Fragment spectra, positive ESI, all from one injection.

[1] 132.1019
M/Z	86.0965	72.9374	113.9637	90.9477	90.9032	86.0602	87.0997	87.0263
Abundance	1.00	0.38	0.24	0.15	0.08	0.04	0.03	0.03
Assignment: C6H14NO2+; most likely C6H13NO2 as [M+H]+. No structure assigned. Likely class: Carboxylic acids and derivatives. (p = 0.95). Retention 1.0 min.
Peaks:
  m/z 86.0965 C5H12N+ loss of CH2O2
Possible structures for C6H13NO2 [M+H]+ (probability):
  16% Leucine, CC(C)CC(N)C(=O)O
  6% Isoleucine, CCC(C)C(N)C(=O)O
  78% something else

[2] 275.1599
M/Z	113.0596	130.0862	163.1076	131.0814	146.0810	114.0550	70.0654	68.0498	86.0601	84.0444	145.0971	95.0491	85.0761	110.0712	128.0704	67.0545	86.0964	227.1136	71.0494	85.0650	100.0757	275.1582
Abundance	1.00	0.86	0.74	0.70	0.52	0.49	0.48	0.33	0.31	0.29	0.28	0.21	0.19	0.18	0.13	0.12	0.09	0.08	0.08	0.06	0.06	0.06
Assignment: C12H23N2O5+; most likely C12H22N2O5 as [M+H]+. No structure assigned. Likely class: Carboxylic acids and derivatives. (p = 0.98). Retention 1.0 min.
Peaks:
  m/z 67.0545 C5H7+
  m/z 68.0498 C4H6N+
  m/z 70.0654 C4H8N+
  m/z 71.0494 C4H7O+
  m/z 84.0444 C4H6NO+ loss of C8H17NO4
  m/z 85.0650 C5H9O+ loss of C7H14N2O4
  m/z 85.0761 C4H9N2+ loss of C8H14O5
  m/z 86.0601 C4H8NO+ loss of C8H15NO4
  m/z 86.0964 C5H12N+ loss of C7H11NO5
  m/z 95.0491 C6H7O+ loss of C6H16N2O4
  m/z 100.0757 C5H10NO+ loss of C7H13NO4
  m/z 113.0596 C6H9O2+ loss of C6H14N2O3
  m/z 114.0550 C5H8NO2+ loss of C7H15NO3
  m/z 128.0704 C6H10NO2+ loss of C6H13NO3
  m/z 130.0862 C6H12NO2+ loss of C6H11NO3
  m/z 131.0814 C5H11N2O2+ loss of C7H12O3
  m/z 145.0971 C6H13N2O2+ loss of C6H10O3
  m/z 146.0810 C6H12NO3+ loss of C6H11NO2
  m/z 163.1076 C6H15N2O3+ loss of C6H8O2
  m/z 275.1582 C12H23N2O5+ precursor
Possible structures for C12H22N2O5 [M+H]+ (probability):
  19% COC(=O)C(N)CCCN(O)C(=O)C=C(C)CCO (in silico)
  81% something else

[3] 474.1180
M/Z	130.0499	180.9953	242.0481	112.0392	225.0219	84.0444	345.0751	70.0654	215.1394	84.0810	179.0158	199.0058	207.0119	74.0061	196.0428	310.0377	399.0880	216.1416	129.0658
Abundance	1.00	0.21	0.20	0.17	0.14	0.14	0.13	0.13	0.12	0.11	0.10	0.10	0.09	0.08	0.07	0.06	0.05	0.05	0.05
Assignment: C18H24N3O10S+; most likely C18H23N3O10S as [M+H]+. No structure assigned. Likely class: Carboxylic acids and derivatives. (p = 0.94). Retention 1.0 min.
Peaks:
  m/z 70.0654 C4H8N+
  m/z 74.0061 C2H4NS+
  m/z 84.0444 C4H6NO+
  m/z 84.0810 C5H10N+
  m/z 112.0392 C5H6NO2+
  m/z 129.0658 C5H9N2O2+
  m/z 130.0499 C5H8NO3+
  m/z 179.0158 C9H7O2S+
  m/z 180.9953 C8H5O3S+
  m/z 196.0428 C9H10NO2S+
  m/z 199.0058 C8H7O4S+
  m/z 207.0119 C10H7O3S+
  m/z 215.1394 C10H19N2O3+
  m/z 225.0219 C10H9O4S+
  m/z 242.0481 C10H12NO4S+
  m/z 310.0377 C13H12NO6S+ loss of C5H12N2O4
  m/z 345.0751 C13H17N2O7S+ loss of C5H7NO3
Possible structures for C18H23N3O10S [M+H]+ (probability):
  12% NC(CCC(=O)NC(CSc1cc(CC(=O)O)cc(O)c1O)C(=O)NCC(=O)O)C(=O)O (in silico)
  5% NC(CCC(=O)NC(CSc1cc(C(O)C(=O)O)ccc1O)C(=O)NCC(=O)O)C(=O)O (in silico)
  83% something else

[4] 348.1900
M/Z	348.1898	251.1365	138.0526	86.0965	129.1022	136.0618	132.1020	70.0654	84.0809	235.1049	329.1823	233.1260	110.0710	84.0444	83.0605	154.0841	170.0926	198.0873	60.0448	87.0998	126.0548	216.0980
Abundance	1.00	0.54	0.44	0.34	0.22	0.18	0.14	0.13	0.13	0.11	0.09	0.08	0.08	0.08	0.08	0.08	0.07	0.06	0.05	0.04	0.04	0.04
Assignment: C16H27N3NaO4+; most likely C16H27N3O4 as [M+Na]+. No structure assigned. (p = 0.94). Retention 1.0 min.
Peaks:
  m/z 60.0448 C2H6NO+
  m/z 70.0654 C4H8N+
  m/z 83.0605 C4H7N2+
  m/z 84.0444 C4H6NO+
  m/z 84.0809 C5H10N+
  m/z 86.0965 C5H12N+
  m/z 110.0710 C5H8N3+
  m/z 126.0548 C6H8NO2+
  m/z 129.1022 C6H13N2O+
  m/z 132.1020 C6H14NO2+
  m/z 138.0526 C5H9NNaO2+
  m/z 154.0841 C6H13NNaO2+ loss of C10H14N2O2
  m/z 170.0926 C7H12N3O2+ loss of C9H15NaO2
  m/z 198.0873 C8H12N3O3+ loss of C8H15NaO
  m/z 216.0980 C8H14N3O4+ loss of C8H13Na
  m/z 233.1260 C11H18N2NaO2+ loss of C5H9NO2
  m/z 235.1049 C10H16N2NaO3+ loss of C6H11NO
  m/z 251.1365 C11H20N2NaO3+ loss of C5H7NO
  m/z 348.1898 C16H27N3NaO4+ precursor
Possible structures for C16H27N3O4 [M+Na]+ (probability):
  12% Ile-Pro-Pro, CCC(C)C(N)C(=O)N1CCCC1C(=O)N1CCCC1C(=O)O
  4% Leu-Pro-Pro, CC(C)CC(N)C(=O)N1CCCC1C(=O)N1CCCC1C(=O)O
  84% something else

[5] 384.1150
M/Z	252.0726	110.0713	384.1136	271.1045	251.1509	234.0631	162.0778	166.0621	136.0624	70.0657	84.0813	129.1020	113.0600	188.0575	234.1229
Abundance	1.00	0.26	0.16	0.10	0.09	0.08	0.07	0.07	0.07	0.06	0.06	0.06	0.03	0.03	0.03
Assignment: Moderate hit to S-N6-succinyladenosine, O=C(O)CC(Nc1ncnc2c1ncn2C1OC(CO)C(O)C1O)C(=O)O; C14H17N5O8 as [M+H]+. The formula is firmer than the structure. Belongs to Purine nucleosides. Retention 1.1 min.
Peaks:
  m/z 136.0624 C5H6N5+
  m/z 162.0778 C7H8N5+
  m/z 188.0575 C8H6N5O+ loss of C6H12O7
  m/z 252.0726 C9H10N5O4+ loss of C5H8O4
  m/z 384.1136 C14H18N5O8+ precursor

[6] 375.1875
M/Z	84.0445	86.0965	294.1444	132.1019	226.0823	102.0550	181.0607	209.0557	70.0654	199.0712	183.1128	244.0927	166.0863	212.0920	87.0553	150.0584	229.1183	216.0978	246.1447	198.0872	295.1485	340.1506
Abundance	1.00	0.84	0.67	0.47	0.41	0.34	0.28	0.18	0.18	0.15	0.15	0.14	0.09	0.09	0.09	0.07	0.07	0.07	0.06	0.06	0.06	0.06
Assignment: C15H27N4O7+; most likely C15H26N4O7 as [M+H]+. No structure assigned. Likely class: Polypeptides. (p = 0.99). Retention 1.1 min.
Peaks:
  m/z 70.0654 C4H8N+
  m/z 84.0445 C4H6NO+
  m/z 86.0965 C5H12N+
  m/z 87.0553 C3H7N2O+
  m/z 102.0550 C4H8NO2+
  m/z 132.1019 C6H14NO2+
  m/z 166.0863 C9H12NO2+
  m/z 181.0607 C8H9N2O3+ loss of C7H18N2O4
  m/z 183.1128 C9H15N2O2+ loss of C6H12N2O5
  m/z 198.0872 C8H12N3O3+ loss of C7H15NO4
  m/z 199.0712 C8H11N2O4+ loss of C7H16N2O3
  m/z 212.0920 C10H14NO4+ loss of C5H13N3O3
  m/z 216.0978 C8H14N3O4+ loss of C7H13NO3
  m/z 226.0823 C9H12N3O4+ loss of C6H15NO3
  m/z 229.1183 C10H17N2O4+ loss of C5H10N2O3
  m/z 244.0927 C9H14N3O5+ loss of C6H13NO2
  m/z 246.1447 C10H20N3O4+ loss of C5H7NO3
  m/z 294.1444 C14H20N3O4+ loss of CH7NO3
  m/z 340.1506 C15H22N3O6+ loss of H2O + NH3

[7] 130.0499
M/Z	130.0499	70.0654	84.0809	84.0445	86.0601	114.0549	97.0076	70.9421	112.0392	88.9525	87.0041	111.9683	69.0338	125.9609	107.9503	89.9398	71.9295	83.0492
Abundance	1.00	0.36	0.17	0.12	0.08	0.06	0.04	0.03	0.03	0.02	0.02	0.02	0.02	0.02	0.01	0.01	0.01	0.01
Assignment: Composition C5H8NO3+; not identified further. (p = 0.96). Retention 1.2 min.
Peaks:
  m/z 69.0338 C4H5O+ loss of CH3NO2
  m/z 84.0445 C4H6NO+ loss of CH2O2
  m/z 86.0601 C4H8NO+ loss of CO2
  m/z 112.0392 C5H6NO2+ loss of H2O
  m/z 130.0499 C5H8NO3+ precursor
Possible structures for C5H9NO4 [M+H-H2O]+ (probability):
  11% glutamic acid, NC(CCC(=O)O)C(=O)O
  89% something else

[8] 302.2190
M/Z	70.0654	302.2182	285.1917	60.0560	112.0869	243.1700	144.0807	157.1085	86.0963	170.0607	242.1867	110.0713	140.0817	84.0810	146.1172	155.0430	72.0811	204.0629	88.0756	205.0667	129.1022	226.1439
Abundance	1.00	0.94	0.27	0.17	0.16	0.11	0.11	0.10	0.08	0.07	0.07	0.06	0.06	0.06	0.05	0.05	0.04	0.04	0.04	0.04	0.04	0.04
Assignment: C13H28N5O3+; most likely C13H27N5O3 as [M+H]+. No structure assigned. Likely class: Carboxylic acids and derivatives. (p = 0.99). Retention 1.2 min.
Peaks:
  m/z 70.0654 C4H8N+
  m/z 72.0811 C4H10N+
  m/z 84.0810 C5H10N+
  m/z 86.0963 C5H12N+
  m/z 88.0756 C4H10NO+
  m/z 110.0713 C5H8N3+ loss of C8H20N2O3
  m/z 112.0869 C5H10N3+ loss of C8H18N2O3
  m/z 129.1022 C6H13N2O+ loss of C7H15N3O2
  m/z 140.0817 C6H10N3O+ loss of C7H18N2O2
  m/z 144.0807 C10H10N+ loss of C3H18N4O3
  m/z 146.1172 C7H16NO2+ loss of C6H12N4O
  m/z 157.1085 C6H13N4O+ loss of C7H15NO2
  m/z 242.1867 C12H24N3O2+ loss of CH4N2O
  m/z 243.1700 C12H23N2O3+ loss of CH5N3
  m/z 285.1917 C13H25N4O3+ loss of NH3
  m/z 302.2182 C13H28N5O3+ precursor

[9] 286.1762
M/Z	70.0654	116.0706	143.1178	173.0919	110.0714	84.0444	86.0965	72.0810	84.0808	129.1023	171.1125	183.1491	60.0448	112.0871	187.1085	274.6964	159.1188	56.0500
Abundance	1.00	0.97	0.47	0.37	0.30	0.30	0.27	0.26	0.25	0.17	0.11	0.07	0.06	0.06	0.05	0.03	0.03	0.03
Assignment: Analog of H-Gly-Gly-Pro-OH (NCC(=O)NCC(=O)N1CCCC1C(=O)O); mass difference +56.0626, +C4H8. 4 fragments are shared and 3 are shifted. Formula C13H23N3O4, [M+H]+. Treat the relationship as a lead only. Retention 1.2 min.
Peaks:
  m/z 70.0654 C4H8N+
  m/z 116.0706 C5H10NO2+ loss of C8H14N2O2
  m/z 143.1178 C7H15N2O+ loss of C6H9NO3
  m/z 171.1125 C8H15N2O2+ loss of C5H9NO2
  m/z 173.0919 C7H13N2O3+ loss of C6H11NO
  m/z 183.1491 C10H19N2O+ loss of C3H5NO3

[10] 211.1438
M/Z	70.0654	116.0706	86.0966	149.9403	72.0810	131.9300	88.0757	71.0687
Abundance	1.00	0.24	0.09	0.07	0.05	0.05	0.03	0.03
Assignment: Composition C11H19N2O2+; not identified further. Likely class: Carboxylic acids and derivatives. (p = 0.99). Retention 1.3 min.
Peaks:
  m/z 70.0654 C4H8N+ loss of C7H11NO2
  m/z 72.0810 C4H10N+ loss of C7H9NO2
  m/z 86.0966 C5H12N+ loss of C6H7NO2
  m/z 116.0706 C5H10NO2+ loss of C6H9N
Possible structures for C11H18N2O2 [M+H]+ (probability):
  30% Cyclo(proline-leucine), CC(C)CC1NC(=O)C2CCCN2C1=O
  70% something else

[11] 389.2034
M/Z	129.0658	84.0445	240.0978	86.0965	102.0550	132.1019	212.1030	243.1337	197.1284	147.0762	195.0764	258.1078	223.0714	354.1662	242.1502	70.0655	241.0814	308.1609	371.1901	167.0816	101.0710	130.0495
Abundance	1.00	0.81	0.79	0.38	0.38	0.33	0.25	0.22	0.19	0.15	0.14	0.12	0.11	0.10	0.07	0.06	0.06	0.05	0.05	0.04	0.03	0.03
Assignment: C16H29N4O7+; most likely C16H28N4O7 as [M+H]+. No structure assigned. (p = 1.00). Retention 1.3 min.
Peaks:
  m/z 70.0655 C4H8N+
  m/z 84.0445 C4H6NO+
  m/z 86.0965 C5H12N+
  m/z 102.0550 C4H8NO2+
  m/z 129.0658 C5H9N2O2+
  m/z 132.1019 C6H14NO2+
  m/z 147.0762 C5H11N2O3+
  m/z 195.0764 C9H11N2O3+ loss of C7H18N2O4
  m/z 197.1284 C10H17N2O2+ loss of C6H12N2O5
  m/z 212.1030 C9H14N3O3+ loss of C7H15NO4
  m/z 240.0978 C10H14N3O4+ loss of C6H15NO3
  m/z 241.0814 C10H13N2O5+ loss of C6H16N2O2
  m/z 242.1502 C11H20N3O3+ loss of C5H9NO4
  m/z 243.1337 C11H19N2O4+ loss of C5H10N2O3
  m/z 258.1078 C10H16N3O5+ loss of C6H13NO2
  m/z 308.1609 C15H22N3O4+ loss of CH7NO3
  m/z 354.1662 C16H24N3O6+ loss of H2O + NH3

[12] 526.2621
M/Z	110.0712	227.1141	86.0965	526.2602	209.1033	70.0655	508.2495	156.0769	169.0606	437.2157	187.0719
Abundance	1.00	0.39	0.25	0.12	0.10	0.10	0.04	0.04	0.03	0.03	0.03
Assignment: C22H36N7O8+; most likely C22H35N7O8 as [M+H]+. No structure assigned. Likely class: Polypeptides. (p = 0.99). Retention 1.3 min.
Peaks:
  m/z 70.0655 C4H8N+
  m/z 86.0965 C5H12N+
  m/z 110.0712 C5H8N3+
  m/z 209.1033 C9H13N4O2+
  m/z 227.1141 C9H15N4O3+
  m/z 508.2495 C22H34N7O7+ loss of H2O
  m/z 526.2602 C22H36N7O8+ precursor
Possible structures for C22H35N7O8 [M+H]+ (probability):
  14% CCC(C)C(NC(=O)CNC(=O)C(N)CCC(=O)O)C(=O)NC(Cc1cnc[nH]1)C(=O)NC(C)C(=O)O (in silico)
  8% CC(C)CC(NC(=O)CNC(=O)C(N)CCC(=O)O)C(=O)NC(Cc1cnc[nH]1)C(=O)NC(C)C(=O)O
  78% something else

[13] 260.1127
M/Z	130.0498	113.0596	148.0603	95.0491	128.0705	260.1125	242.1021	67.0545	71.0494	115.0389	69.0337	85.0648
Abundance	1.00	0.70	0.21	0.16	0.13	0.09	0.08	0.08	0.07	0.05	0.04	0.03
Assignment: Composition C11H18NO6+; not identified further. (p = 1.00). Retention 1.4 min.
Peaks:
  m/z 67.0545 C5H7+ loss of C6H11NO6
  m/z 71.0494 C4H7O+ loss of C7H11NO5
  m/z 95.0491 C6H7O+ loss of C5H11NO5
  m/z 113.0596 C6H9O2+ loss of C5H9NO4
  m/z 115.0389 C5H7O3+ loss of C6H11NO3
  m/z 128.0705 C6H10NO2+ loss of C5H8O4
  m/z 130.0498 C5H8NO3+ loss of C6H10O3
  m/z 148.0603 C5H10NO4+ loss of C6H8O2
  m/z 242.1021 C11H16NO5+ loss of H2O
  m/z 260.1125 C11H18NO6+ precursor

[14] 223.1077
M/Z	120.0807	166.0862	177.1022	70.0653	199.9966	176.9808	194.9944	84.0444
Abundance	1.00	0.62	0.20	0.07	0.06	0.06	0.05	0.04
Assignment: C11H14N2O3, seen as [M+H]+. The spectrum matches Glycyl-L-phenylalanine, NCC(=O)NC(Cc1ccccc1)C(=O)O (MSI level 2). Compound class: Organic acids and derivatives > Carboxylic acids and derivatives. Retention 1.4 min.
Peaks:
  m/z 120.0807 C8H10N+ phenylalanine immonium
  m/z 166.0862 C9H12NO2+ loss of C2H3NO
  m/z 177.1022 C10H13N2O+ loss of CH2O2

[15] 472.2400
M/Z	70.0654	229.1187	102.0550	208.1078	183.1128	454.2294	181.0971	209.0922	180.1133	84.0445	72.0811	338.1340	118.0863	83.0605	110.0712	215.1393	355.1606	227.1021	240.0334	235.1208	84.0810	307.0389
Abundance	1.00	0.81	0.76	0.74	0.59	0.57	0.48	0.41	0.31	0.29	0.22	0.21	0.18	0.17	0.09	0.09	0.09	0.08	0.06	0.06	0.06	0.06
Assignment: C20H34N5O8+; most likely C20H33N5O8 as [M+H]+. No structure assigned. (p = 0.98). Retention 1.4 min.
Peaks:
  m/z 70.0654 C4H8N+
  m/z 72.0811 C4H10N+
  m/z 83.0605 C4H7N2+
  m/z 84.0445 C4H6NO+
  m/z 84.0810 C5H10N+
  m/z 102.0550 C4H8NO2+
  m/z 110.0712 C5H8N3+
  m/z 118.0863 C5H12NO2+
  m/z 180.1133 C9H14N3O+
  m/z 181.0971 C9H13N2O2+
  m/z 183.1128 C9H15N2O2+
  m/z 208.1078 C10H14N3O2+
  m/z 209.0922 C10H13N2O3+
  m/z 215.1393 C10H19N2O3+
  m/z 227.1021 C10H15N2O4+
  m/z 229.1187 C10H17N2O4+
  m/z 338.1340 C15H20N3O6+ loss of C5H14N2O2
  m/z 355.1606 C15H23N4O6+ loss of C5H11NO2
  m/z 454.2294 C20H32N5O7+ loss of H2O
Possible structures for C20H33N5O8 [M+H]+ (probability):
  12% CC(C)C(NC(=O)C(CCC(=O)O)NC(=O)C1CCCN1C(=O)C(N)CCC(N)=O)C(=O)O (in silico)
  88% something else

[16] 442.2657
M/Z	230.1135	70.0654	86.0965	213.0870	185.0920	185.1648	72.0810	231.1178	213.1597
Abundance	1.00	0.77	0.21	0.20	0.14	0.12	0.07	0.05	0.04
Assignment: C20H36N5O6+; most likely C20H35N5O6 as [M+H]+. No structure assigned. (p = 0.99). Retention 1.4 min.
Peaks:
  m/z 70.0654 C4H8N+
  m/z 72.0810 C4H10N+
  m/z 86.0965 C5H12N+
  m/z 185.0920 C8H13N2O3+
  m/z 185.1648 C10H21N2O+
  m/z 213.0870 C9H13N2O4+
  m/z 213.1597 C11H21N2O2+
  m/z 230.1135 C9H16N3O4+
Possible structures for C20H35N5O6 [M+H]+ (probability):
  7% CC(C)CC(N)C(=O)NC(C(=O)N1CCCC1C(=O)NC(CC(N)=O)C(=O)O)C(C)C (in silico)
  4% CCC(C)C(N)C(=O)NC(C(=O)N1CCCC1C(=O)NC(CC(N)=O)C(=O)O)C(C)C (in silico)
  89% something else

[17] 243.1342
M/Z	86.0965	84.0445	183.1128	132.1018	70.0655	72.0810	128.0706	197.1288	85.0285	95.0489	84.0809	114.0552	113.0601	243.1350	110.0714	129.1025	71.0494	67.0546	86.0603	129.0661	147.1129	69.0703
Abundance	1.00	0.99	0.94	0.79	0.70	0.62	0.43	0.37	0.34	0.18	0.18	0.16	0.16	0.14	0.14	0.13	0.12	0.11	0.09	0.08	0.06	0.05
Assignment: Composition C11H19N2O4+; not identified further. Likely class: Carboxylic acids and derivatives. (p = 1.00). Retention 1.5 min.
Peaks:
  m/z 67.0546 C5H7+ loss of C6H12N2O4
  m/z 69.0703 C5H9+ loss of C6H10N2O4
  m/z 70.0655 C4H8N+ loss of C7H11NO4
  m/z 71.0494 C4H7O+ loss of C7H12N2O3
  m/z 72.0810 C4H10N+ loss of C7H9NO4
  m/z 84.0445 C4H6NO+ loss of C7H13NO3
  m/z 84.0809 C5H10N+ loss of C6H9NO4
  m/z 85.0285 C4H5O2+ loss of C7H14N2O2
  m/z 86.0603 C4H8NO+ loss of C7H11NO3
  m/z 86.0965 C5H12N+ loss of C6H7NO4
  m/z 95.0489 C6H7O+ loss of C5H12N2O3
  m/z 113.0601 C6H9O2+ loss of C5H10N2O2
  m/z 114.0552 C5H8NO2+ loss of C6H11NO2
  m/z 128.0706 C6H10NO2+ loss of C5H9NO2
  m/z 129.0661 C5H9N2O2+ loss of C6H10O2
  m/z 129.1025 C6H13N2O+ loss of C5H6O3
  m/z 132.1018 C6H14NO2+ loss of C5H5NO2
  m/z 147.1129 C6H15N2O2+ loss of C5H4O2
  m/z 183.1128 C9H15N2O2+ loss of C2H4O2
  m/z 197.1288 C10H17N2O2+ loss of CH2O2
  m/z 243.1350 C11H19N2O4+ precursor

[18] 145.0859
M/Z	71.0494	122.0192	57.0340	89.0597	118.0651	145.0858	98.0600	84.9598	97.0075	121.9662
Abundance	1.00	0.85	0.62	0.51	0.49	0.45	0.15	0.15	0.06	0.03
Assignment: Composition C7H13O3+; not identified further. (p = 0.94). Retention 1.5 min.
Peaks:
  m/z 57.0340 C3H5O+ loss of C4H8O2
  m/z 71.0494 C4H7O+ loss of C3H6O2
  m/z 89.0597 C4H9O2+ loss of C3H4O
  m/z 145.0858 C7H13O3+ precursor
Possible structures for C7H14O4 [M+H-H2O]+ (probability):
  46% 1-butyrylglycerol, CCCC(=O)OCC(O)CO
  4% 3,3-dihydroxypropyl butanoate, CCCC(=O)OCCC(O)O
  3% 2,3-dihydroxypropyl 2-methylpropanoate, CC(C)C(=O)OCC(O)CO
  47% something else

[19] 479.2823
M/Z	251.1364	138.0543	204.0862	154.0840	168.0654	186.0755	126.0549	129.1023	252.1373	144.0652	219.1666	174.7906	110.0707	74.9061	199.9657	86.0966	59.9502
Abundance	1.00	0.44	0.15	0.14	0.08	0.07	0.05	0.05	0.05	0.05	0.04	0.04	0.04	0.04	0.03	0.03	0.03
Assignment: Composition C22H40N4NaO6+; not identified further. Likely class: Carboxylic acids and derivatives. (p = 0.97). Retention 1.5 min.
Peaks:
  m/z 110.0707 C5H8N3+
  m/z 126.0549 C6H8NO2+
  m/z 129.1023 C6H13N2O+
  m/z 138.0543 C7H8NO2+
  m/z 144.0652 C6H10NO3+
  m/z 154.0840 C6H13NNaO2+
  m/z 168.0654 C8H10NO3+
  m/z 186.0755 C8H12NO4+
  m/z 204.0862 C8H14NO5+
  m/z 251.1364 C11H20N2NaO3+

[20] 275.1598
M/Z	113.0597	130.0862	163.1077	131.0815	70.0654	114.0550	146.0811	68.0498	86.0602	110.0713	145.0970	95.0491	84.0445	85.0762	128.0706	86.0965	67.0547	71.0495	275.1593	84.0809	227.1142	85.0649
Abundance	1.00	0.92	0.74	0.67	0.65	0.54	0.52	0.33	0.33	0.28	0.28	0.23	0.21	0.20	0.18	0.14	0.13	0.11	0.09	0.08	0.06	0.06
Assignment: C12H23N2O5+; most likely C12H22N2O5 as [M+H]+. No structure assigned. Likely class: Carboxylic acids and derivatives. (p = 0.98). Retention 1.6 min.
Peaks:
  m/z 67.0547 C5H7+
  m/z 68.0498 C4H6N+
  m/z 70.0654 C4H8N+
  m/z 71.0495 C4H7O+
  m/z 84.0445 C4H6NO+ loss of C8H17NO4
  m/z 84.0809 C5H10N+ loss of C7H13NO5
  m/z 85.0649 C5H9O+ loss of C7H14N2O4
  m/z 85.0762 C4H9N2+ loss of C8H14O5
  m/z 86.0602 C4H8NO+ loss of C8H15NO4
  m/z 86.0965 C5H12N+ loss of C7H11NO5
  m/z 95.0491 C6H7O+ loss of C6H16N2O4
  m/z 113.0597 C6H9O2+ loss of C6H14N2O3
  m/z 114.0550 C5H8NO2+ loss of C7H15NO3
  m/z 128.0706 C6H10NO2+ loss of C6H13NO3
  m/z 130.0862 C6H12NO2+ loss of C6H11NO3
  m/z 131.0815 C5H11N2O2+ loss of C7H12O3
  m/z 145.0970 C6H13N2O2+ loss of C6H10O3
  m/z 146.0811 C6H12NO3+ loss of C6H11NO2
  m/z 163.1077 C6H15N2O3+ loss of C6H8O2
  m/z 275.1593 C12H23N2O5+ precursor
Possible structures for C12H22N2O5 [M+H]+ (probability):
  19% COC(=O)C(N)CCCN(O)C(=O)C=C(C)CCO (in silico)
  81% something else

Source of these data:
Source given for the study: food fermentation metagenome
MS platform: Q Exactive
Preparation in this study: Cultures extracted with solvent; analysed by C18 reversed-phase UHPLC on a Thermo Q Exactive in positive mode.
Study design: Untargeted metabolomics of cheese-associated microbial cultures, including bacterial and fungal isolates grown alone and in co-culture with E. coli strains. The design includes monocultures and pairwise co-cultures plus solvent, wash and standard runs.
Method: C18 RP-UHPLC positive, Q Exactive
Title: cheese cultures - Jan 2018
